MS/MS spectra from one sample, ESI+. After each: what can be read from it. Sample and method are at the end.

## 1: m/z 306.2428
MAIN PEAKS [20-100%] at m/z 109.1013 [C8H13+], 154.0863 [C8H12NO2+], 306.2425 [C19H32NO2+ (precursor)].
OTHER PEAKS [0-20%] at m/z 80.0498 [C5H6N+], 81.0701 [C6H9+], 83.0856 [C6H11+], 84.0808 [C5H10N+], 93.0700 [C7H9+], 94.0655, 95.0854 [C7H11+], 96.0443 [C5H6NO+], 99.0441 [C5H7O2+], 107.0856 [C8H11+], 110.0600 [C6H8NO+], 114.0548 [C5H8NO2+], 121.1013 [C9H13+], 123.1170 [C9H15+], 128.0704 [C6H10NO2+], 135.1168 [C10H15+], 136.0759 [C8H10NO+], 138.1275 [C9H16N+], 147.1165, 149.1325 [C11H17+], 168.1018 [C9H14NO2+], 191.1794 [C14H23+], 220.2068 [C15H26N+ (C4H6O2 lost)], 224.1645 [C13H22NO2+ (C6H10 lost)], 288.1607.
Best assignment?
Ion formula C19H32NO2+; adduct and structure open. Estimated probability 1.00. It comes off at 7.1 min.

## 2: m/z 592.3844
MAIN PEAKS [20-100%] at m/z 140.1071 [C8H14NO+], 592.3847 [C33H54NO8+ (precursor)].
OTHER PEAKS [0-20%] at m/z 122.0965 [C8H12N+], 514.3517, 532.3631 [C31H50NO6+ (C2H4O2 lost)], 556.3634, 574.3741 [C33H52NO7+ (H2O lost)].
Identity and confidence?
Ion formula C33H54NO8+; adduct and structure open. Estimated probability 0.91. It comes off at 7.0 min.

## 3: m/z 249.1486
MAIN PEAKS [20-100%] at m/z 189.1273 [C13H17O+ (C2H4O2 lost)], 231.1376 [C15H19O2+ (H2O lost)], 249.1475 [C15H21O3+ (precursor)].
OTHER PEAKS [0-20%] at m/z 93.0698 [C7H9+], 95.0492 [C6H7O+], 105.0700 [C8H9+], 119.0857 [C9H11+], 121.1011 [C9H13+], 133.1013 [C10H13+], 135.0806 [C9H11O+], 143.0854 [C11H11+], 145.1012 [C11H13+], 147.0807 [C10H11O+], 149.0967 [C10H13O+], 157.1013 [C12H13+ (C3H8O3 lost)], 159.1168 [C12H15+ (C3H6O3 lost)], 161.0961 [C11H13O+ (C4H8O2 lost)], 161.1327 [C12H17+ (C3H4O3 lost)], 163.1120 [C11H15O+ (C4H6O2 lost)], 165.0910 [C10H13O2+ (C5H8O lost)], 171.1169 [C13H15+ (C2H6O3 lost)], 175.0757 [C11H11O2+ (C4H10O lost)], 175.1119 [C12H15O+ (C3H6O2 lost)], 185.1321 [C14H17+ (CH2O2 + H2O lost)], 189.0911 [C12H13O2+ (C3H8O lost)], 203.1066 [C13H15O2+ (C2H6O lost)], 203.1432 [C14H19O+ (CH2O2 lost)], 213.1276 [C15H17O+ (2 H2O lost)].
Annotation?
Ion formula C15H21O3+; adduct and structure open. Estimated probability 0.92. It comes off at 6.4 min.
Ranked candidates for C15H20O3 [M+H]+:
Damsin, C=C1C(=O)OC2C1CCC(C)C1CCC(=O)C12C (9%)
parthenolide, C=C1C(=O)OC2C1CCC(C)=CCCC1(C)OC21 (8%)
something else (83%)

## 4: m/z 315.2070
MAIN PEAKS [20-100%] at m/z 315.2069 [C19H27N2O2+ (precursor)].
OTHER PEAKS [0-20%] at m/z 199.1226 [C13H15N2+], 200.1310 [C13H16N2+•], 213.1388 [C14H17N2+], 215.1543 [C14H19N2+], 226.1105, 227.1546 [C15H19N2+ (C4H8O2 lost)], 231.1496, 241.1706 [C16H21N2+ (C3H6O2 lost)], 242.1779 [C16H22N2+•], 244.1204 [C14H16N2O2+•], 255.1144, 259.1444 [C15H19N2O2+ (C4H8 lost)], 271.1435 [C16H19N2O2+ (C3H8 lost)], 283.1076, 297.1489, 300.1834 [C18H24N2O2+•].
Which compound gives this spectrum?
Ion formula C19H27N2O2+; adduct and structure open. Estimated probability 0.99. It comes off at 7.2 min.

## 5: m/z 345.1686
MAIN PEAKS [20-100%] at m/z 345.1685 [C20H25O5+ (precursor)].
OTHER PEAKS [0-20%] at m/z 93.0698 [C7H9+], 105.0699 [C8H9+], 107.0857 [C8H11+], 109.0648 [C7H9O+], 119.0858 [C9H11+], 121.0650 [C8H9O+], 133.1013 [C10H13+], 135.0806 [C9H11O+], 145.1013 [C11H13+], 157.1010 [C12H13+], 159.0803 [C11H11O+], 171.1169 [C13H15+], 175.1120 [C12H15O+], 195.1171 [C15H15+], 211.1480 [C16H19+], 225.1280 [C16H17O+], 239.1433 [C17H19O+], 267.1383 [C18H19O2+ (C2H6O3 lost)], 273.1465, 281.1547 [C19H21O2+ (CH2O2 + H2O lost)], 285.1488 [C18H21O3+ (C2H4O2 lost)], 299.1651 [C19H23O3+ (CH2O2 lost)], 304.1570, 309.1484 [C20H21O3+ (2 H2O lost)], 309.1847, 327.1594 [C20H23O4+ (H2O lost)], 327.1954.
Annotation?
Ion formula C20H25O5+; adduct and structure open. Estimated probability 1.00. It comes off at 6.3 min.

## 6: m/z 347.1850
MAIN PEAKS [20-100%] at m/z 329.1754 [C20H25O4+ (H2O lost)], 347.1846 [C20H27O5+ (precursor)].
OTHER PEAKS [0-20%] at m/z 107.0857 [C8H11+], 109.0649 [C7H9O+], 119.0860 [C9H11+], 133.1012 [C10H13+], 135.0806 [C9H11O+], 145.1012 [C11H13+], 157.1015 [C12H13+], 159.1170 [C12H15+], 171.1171 [C13H15+], 173.0963 [C12H13O+], 199.1124 [C14H15O+], 213.1276 [C15H17O+], 223.1489 [C17H19+], 225.1271 [C16H17O+], 241.1220 [C16H17O2+], 241.1584 [C17H21O+], 255.1378 [C17H19O2+ (C3H8O3 lost)], 265.1597 [C19H21O+ (CH6O4 lost)], 269.1541 [C18H21O2+ (C2H6O3 lost)], 283.1696 [C19H23O2+ (CH2O2 + H2O lost)], 287.1649 [C18H23O3+ (C2H4O2 lost)], 293.1536 [C20H21O2+ (3 H2O lost)], 301.1436 [C18H21O4+ (C2H6O lost)], 301.1801 [C19H25O3+ (CH2O2 lost)], 311.1644 [C20H23O3+ (2 H2O lost)], 329.1384.
What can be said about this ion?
Ion formula C20H27O5+; adduct and structure open. Estimated probability 1.00. It comes off at 6.3 min.

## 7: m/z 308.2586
MAIN PEAKS [20-100%] at m/z 104.0706 [C4H10NO2+], 116.0706 [C5H10NO2+], 170.1176 [C9H16NO2+], 172.1333 [C9H18NO2+], 238.1803 [C14H24NO2+ (C5H10 lost)], 240.1959 [C14H26NO2+ (C5H8 lost)], 308.2585 [C19H34NO2+ (precursor)].
OTHER PEAKS [0-20%] at m/z 84.0446, 84.0809 [C5H10N+], 86.0601 [C4H8NO+], 87.0442 [C4H7O2+], 98.0601 [C5H8NO+], 102.0551 [C4H8NO2+], 152.1073 [C9H14NO+], 166.1588 [C11H20N+], 184.1334 [C10H18NO2+].
What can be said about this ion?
Ion formula C19H34NO2+; adduct and structure open. Estimated probability 1.00. It comes off at 7.1 min.

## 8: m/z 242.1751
MAIN PEAKS [20-100%] at m/z 95.0855 [C7H11+], 119.0857 [C9H11+], 161.1326 [C12H17+ (CH7NO3 lost)], 171.1167 [C13H15+ (H9NO3 lost)], 179.1431 [C12H19O+ (CH5NO2 lost)], 189.1275 [C13H17O+ (2 H2O + NH3 lost)], 207.1383 [C13H19O2+ (H2O + NH3 lost)], 225.1486 [C13H21O3+ (NH3 lost)], 242.1744 [C13H24NO3+ (precursor)].
OTHER PEAKS [0-20%] at m/z 79.0545 [C6H7+], 81.0701 [C6H9+], 83.0857 [C6H11+], 91.0545 [C7H7+], 93.0700 [C7H9+], 97.0649 [C6H9O+], 105.0700 [C8H9+], 107.0859 [C8H11+], 109.0650 [C7H9O+], 111.0802 [C7H11O+], 121.1015 [C9H13+], 123.0804 [C8H11O+], 133.1010 [C10H13+], 135.1171 [C10H15+], 137.1326 [C10H17+], 147.1168 [C11H15+ (C2H9NO3 lost)], 149.0962 [C10H13O+ (C3H11NO2 lost)], 159.0553, 224.1645 [C13H22NO2+ (H2O lost)].
Annotation?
Ion formula C13H24NO3+; adduct and structure open. Estimated probability 0.99. It comes off at 6.5 min.

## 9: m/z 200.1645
MAIN PEAKS [20-100%] at m/z 81.0700 [C6H9+], 85.0649 [C5H9O+], 95.0855 [C7H11+], 116.1433 [C7H18N+ (C4H4O2 lost)], 147.1168 [C11H15+ (2 H2O + NH3 lost)], 165.1275 [C11H17O+ (H2O + NH3 lost)].
OTHER PEAKS [0-20%] at m/z 79.0544 [C6H7+], 83.0856 [C6H11+], 88.9686, 91.0542 [C7H7+], 93.0699, 97.0649 [C6H9O+], 99.0804 [C6H11O+], 105.0700 [C8H9+ (C3H13NO2 lost)], 107.0855 [C8H11+ (C3H11NO2 lost)], 119.0855 [C9H11+ (C2H11NO2 lost)], 121.1012 [C9H13+ (C2H9NO2 lost)], 123.1168 [C9H15+ (C2H7NO2 lost)], 125.9610, 128.9508, 135.9452, 137.1325 [C10H17+ (CH5NO2 lost)], 146.9613, 153.9560, 158.9614, 176.9711, 183.1380 [C11H19O2+ (NH3 lost)], 200.1646 [C11H22NO2+ (precursor)].
What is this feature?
Ion formula C11H22NO2+; adduct and structure open. Estimated probability 0.96. It comes off at 7.7 min.

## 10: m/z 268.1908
MAIN PEAKS [20-100%] at m/z 121.1013 [C9H13+], 152.1070 [C9H14NO+], 180.1382 [C11H18NO+ (C4H8O2 lost)], 205.1235, 222.1490 [C13H20NO2+ (C2H6O lost)], 233.1169, 250.1451, 251.1281, 268.1912 [C15H26NO3+ (precursor)].
OTHER PEAKS [0-20%] at m/z 99.0441 [C5H7O2+], 107.0856 [C8H11+], 110.0599, 113.0234 [C5H5O3+], 119.0857 [C9H11+], 147.0803 [C10H11O+], 147.1171 [C11H15+], 149.0964 [C10H13O+], 159.1169 [C12H15+], 161.1331 [C12H17+], 173.0959 [C12H13O+ (C3H13NO2 lost)], 187.1111 [C13H15O+ (C2H11NO2 lost)], 189.1270 [C13H17O+ (C2H9NO2 lost)], 190.1226 [C12H16NO+ (C3H10O2 lost)], 191.1067 [C12H15O2+ (C3H11NO lost)], 215.1078, 223.1334 [C13H19O3+ (C2H7N lost)], 232.1377, 251.1650 [C15H23O3+ (NH3 lost)].
Which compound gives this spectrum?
Ion formula C15H26NO3+; adduct and structure open. Estimated probability 1.00. It comes off at 6.5 min.

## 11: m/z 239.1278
MAIN PEAKS [20-100%] at m/z 105.0336 [C7H5O+], 163.0754 [C10H11O2+ (C3H8O2 lost)].
OTHER PEAKS [0-20%] at m/z 95.0492, 117.0909, 123.0441, 239.1273 [C13H19O4+ (precursor)].
What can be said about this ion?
Likely formula C13H18O4 ([M+H]+, ion C13H19O4+). Estimated probability 0.98. It comes off at 7.5 min.

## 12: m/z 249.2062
MAIN PEAKS [20-100%] at m/z 84.9598, 115.1118 [C7H15O+], 117.0910 [C6H13O2+], 143.9970, 173.1537 [C10H21O2+ (C3H8O2 lost)].
OTHER PEAKS [0-20%] at m/z 81.0699 [C6H9+], 86.8912, 93.0696 [C7H9+], 97.1010 [C7H13+], 100.0758, 101.0962 [C6H13O+], 105.0697 [C8H9+], 107.0854 [C8H11+], 109.0759, 119.0770, 119.0853 [C9H11+], 125.9860, 137.0709, 161.0954, 189.1266, 192.7746, 202.9610, 204.1022.
Which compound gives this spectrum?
Likely formula C13H28O4 ([M+H]+, ion C13H29O4+). Estimated probability 0.96. It comes off at 8.0 min.
Ranked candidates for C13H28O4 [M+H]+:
Tri(propylene glycol) butyl ether, CCCCOCC(C)OCC(C)OCC(C)O (30%)
2-[2-(2-butoxypropoxy)propoxy]propan-1-ol, CCCCOC(C)COC(C)COC(C)CO (8%)
1-[1-(2-butoxypropoxy)propan-2-yloxy]propan-2-ol, CCCCOC(C)COCC(C)OCC(C)O (4%)
something else (58%)

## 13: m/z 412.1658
MAIN PEAKS [20-100%] at m/z 107.0492 [C7H7O+ hydroxybenzyl], 278.1291 [C17H16N3O+], 412.1658 [C25H22N3O3+ (precursor)].
OTHER PEAKS [0-20%] at m/z 91.0542 [C7H7+ benzyl/tropylium], 173.0718, 200.0818 [C11H10N3O+], 261.1023 [C17H13N2O+], 288.1133 [C18H14N3O+], 394.1538 [C25H20N3O2+ (H2O lost)].
Which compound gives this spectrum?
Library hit: Coelenteramide; C25H21N3O3; [M+H]+; O=C(Cc1ccc(O)cc1)Nc1ncc(-c2ccc(O)cc2)nc1Cc1ccccc1. It comes off at 8.0 min.

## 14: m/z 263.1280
MAIN PEAKS [20-100%] at m/z 109.0285 [C6H5O2+], 263.1267 [C15H19O4+ (precursor)].
OTHER PEAKS [0-20%] at m/z 83.0493, 90.9766, 93.0698, 101.0231 [C4H5O3+], 105.0699, 119.0851, 133.1007, 135.0800, 147.1165, 151.0754, 157.1012 [C12H13+], 159.0652, 159.1163, 161.0954, 173.1329, 175.1112, 177.0891, 178.0637, 179.0694 [C10H11O3+ (C5H8O lost)], 189.1272, 199.1111 [C14H15O+ (CH2O2 + H2O lost)], 203.1062 [C13H15O2+ (C2H4O2 lost)], 217.1234 [C14H17O2+ (CH2O2 lost)], 217.1576, 245.1165 [C15H17O3+ (H2O lost)], 245.1540.
Annotation?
Ion formula C15H19O4+; adduct and structure open. Estimated probability 1.00. It comes off at 6.8 min.

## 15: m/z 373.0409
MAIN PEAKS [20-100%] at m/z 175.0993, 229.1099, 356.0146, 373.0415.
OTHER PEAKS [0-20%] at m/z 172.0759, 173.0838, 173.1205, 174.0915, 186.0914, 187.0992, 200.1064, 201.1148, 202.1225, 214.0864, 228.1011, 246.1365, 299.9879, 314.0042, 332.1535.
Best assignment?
Unassigned. It comes off at 6.4 min.

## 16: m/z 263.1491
MAIN PEAKS [20-100%] at m/z 91.0755 [C4H11O2+], 101.0233 [C4H5O3+], 159.0655 [C7H11O4+].
OTHER PEAKS [0-20%] at m/z 109.0282 [C6H5O2+], 109.0654 [C7H9O+], 119.0340 [C4H7O4+], 119.0857 [C9H11+], 133.1019 [C10H13+], 143.0854 [C11H11+], 147.0804 [C10H11O+], 157.1010, 161.0955 [C11H13O+], 173.0810 [C8H13O4+ (C4H10O2 lost)], 175.0745 [C11H11O2+ (CH12O4 lost)], 175.1125, 177.0907 [C11H13O2+ (CH10O4 lost)], 187.1111, 189.1274, 191.0920 [C8H15O5+ (C4H8O lost)], 203.1064, 203.1438, 217.1227, 222.1498, 227.1060, 231.1221 [C11H19O5+ (CH4O lost)], 235.0824, 245.1177, 245.1545.
What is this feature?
Likely formula C12H22O6 ([M+H]+, ion C12H23O6+). Estimated probability 0.95. It comes off at 6.6 min.

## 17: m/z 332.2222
MAIN PEAKS [20-100%] at m/z 332.2220 [C20H30NO3+ (precursor)].
OTHER PEAKS [0-20%] at m/z 93.0699 [C7H9+], 95.0856 [C7H11+], 109.1016 [C8H13+], 113.0963 [C7H13O+], 124.1121 [C8H14N+], 138.1279 [C9H16N+], 187.1132, 206.1171 [C12H16NO2+], 210.1491 [C12H20NO2+], 216.1753 [C15H22N+], 220.1333 [C13H18NO2+], 227.1426 [C16H19O+], 245.2141 [C17H27N+•], 248.1649 [C15H22NO2+ (C5H8O lost)], 291.1207, 314.1783, 314.2121 [C20H28NO2+ (H2O lost)].
What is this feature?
Ion formula C20H30NO3+; adduct and structure open. Estimated probability 0.98. It comes off at 6.6 min.

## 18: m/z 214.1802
MAIN PEAKS [20-100%] at m/z 81.0700 [C6H9+], 147.1168 [C11H15+ (CH9NO2 lost)], 182.1537 [C11H20NO+ (CH4O lost)], 214.1802 [C12H24NO2+ (precursor)].
OTHER PEAKS [0-20%] at m/z 79.0544 [C6H7+], 84.0811 [C5H10N+], 85.0649 [C5H9O+], 91.0543 [C7H7+], 93.0699 [C7H9+], 95.0493 [C6H7O+], 95.0856 [C7H11+], 97.0650 [C6H9O+], 98.0966 [C6H12N+], 99.0806 [C6H11O+], 100.0757 [C5H10NO+], 105.0700 [C8H9+], 107.0855 [C8H11+], 119.0856 [C9H11+ (C3H13NO2 lost)], 121.1010 [C9H13+ (C3H11NO2 lost)], 123.1168 [C9H15+ (C3H9NO2 lost)], 141.0003, 149.9405, 150.0139, 155.1069 [C9H15O2+ (C3H9N lost)], 158.0272, 164.1431 [C11H18N+ (CH6O2 lost)], 165.1277 [C11H17O+ (CH7NO lost)], 197.1532 [C12H21O2+ (NH3 lost)].
Identity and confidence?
Ion formula C12H24NO2+; adduct and structure open. Estimated probability 1.00. It comes off at 7.7 min.

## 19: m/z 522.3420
MAIN PEAKS [20-100%] at m/z 110.0965 [C7H12N+], 504.3321 [C29H46NO6+ (H2O lost)], 522.3427 [C29H48NO7+ (precursor)].
OTHER PEAKS [0-20%] at m/z 81.0337, 81.0700, 82.0654, 93.0699 [C7H9+], 109.0647, 150.1278, 154.1226, 430.3319 [C27H44NO3+ (C2H4O4 lost)], 448.3421 [C27H46NO4+ (C2H2O3 lost)], 468.3105, 486.3218 [C29H44NO5+ (2 H2O lost)].
Annotation?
Ion formula C29H48NO7+; adduct and structure open. Estimated probability 1.00. It comes off at 6.7 min.

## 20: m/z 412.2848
MAIN PEAKS [20-100%] at m/z 412.2849 [C26H38NO3+ (precursor)].
OTHER PEAKS [0-20%] at m/z 93.0700 [C7H9+], 95.0854, 98.0964, 110.0965 [C7H12N+], 112.1121, 126.1278 [C8H16N+], 137.0960 [C9H13O+], 149.0964, 163.0751 [C10H11O2+], 189.0911 [C12H13O2+], 248.1998 [C16H26NO+], 256.1691 [C17H22NO+], 257.1505, 257.1775 [C17H23NO+•], 258.1854 [C17H24NO+], 267.1738, 270.1854 [C18H24NO+], 271.1700, 284.2014, 288.1959 [C18H26NO2+], 352.0393, 376.2628 [C26H34NO+ (2 H2O lost)], 394.2742 [C26H36NO2+ (H2O lost)].
What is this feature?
Ion formula C26H38NO3+; adduct and structure open. Estimated probability 1.00. It comes off at 6.9 min.

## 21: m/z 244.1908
MAIN PEAKS [20-100%] at m/z 180.1747 [C12H22N+ (CH2O2 + H2O lost)], 226.1803 [C13H24NO2+ (H2O lost)].
OTHER PEAKS [0-20%] at m/z 81.0701 [C6H9+], 83.0857 [C6H11+], 93.0699, 95.0856 [C7H11+], 97.0648, 97.1013 [C7H13+], 100.0756, 107.0856 [C8H11+], 111.0804, 114.0914, 121.1012 [C9H13+], 124.1122, 138.1276, 163.1481 [C12H19+ (CH7NO3 lost)], 173.1326 [C13H17+ (H9NO3 lost)], 181.1587 [C12H21O+ (CH5NO2 lost)], 198.1851 [C12H24NO+ (CH2O2 lost)], 208.1696 [C13H22NO+ (2 H2O lost)].
Annotation?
Likely formula C13H25NO3 ([M+H]+, ion C13H26NO3+). Estimated probability 0.99. It comes off at 7.4 min.
Ranked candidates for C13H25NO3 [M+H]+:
13-amino-13-oxotridecanoic acid, NC(=O)CCCCCCCCCCCC(=O)O (in silico) (21%)
something else (79%)

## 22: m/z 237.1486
MAIN PEAKS [20-100%] at m/z 159.1169 [C12H15+ (C2H6O3 lost)], 219.1380 [C14H19O2+ (H2O lost)], 237.1489 [C14H21O3+ (precursor)].
OTHER PEAKS [0-20%] at m/z 81.0698 [C6H9+], 93.0699 [C7H9+], 105.0701 [C8H9+], 107.0855 [C8H11+], 109.0648 [C7H9O+], 119.0856 [C9H11+], 121.0646 [C8H9O+], 121.1013 [C9H13+], 131.0856 [C10H11+], 133.1012 [C10H13+], 135.0808 [C9H11O+], 137.0600 [C8H9O2+], 137.0962 [C9H13O+], 139.0754 [C8H11O2+ (C6H10O lost)], 149.0964 [C10H13O+ (C4H8O2 lost)], 163.0755 [C10H11O2+ (C4H10O lost)], 173.1324 [C13H17+ (CH2O2 + H2O lost)], 177.0912 [C11H13O2+ (C3H8O lost)], 177.1274 [C12H17O+ (C2H4O2 lost)], 179.1073 [C11H15O2+ (C3H6O lost)], 181.0862 [C10H13O3+ (C4H8 lost)], 191.1069 [C12H15O2+ (C2H6O lost)], 191.1435 [C13H19O+ (CH2O2 lost)], 201.1276 [C14H17O+ (2 H2O lost)], 219.1029.
Which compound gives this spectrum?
Likely formula C14H20O3 ([M+H]+, ion C14H21O3+). Estimated probability 0.89. It comes off at 6.5 min.

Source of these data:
Source given for the study: environmental samples
Mass spectrometer: Q Exactive
This injection: material: dissolved organic matter from seawater (PPL extract); setting: oxycline; extract: solid phase extraction (PPL), methanol; method: C18 reverse phase, Q Exactive, positive ESI
Study: Lab ETNP 2017 and 2018
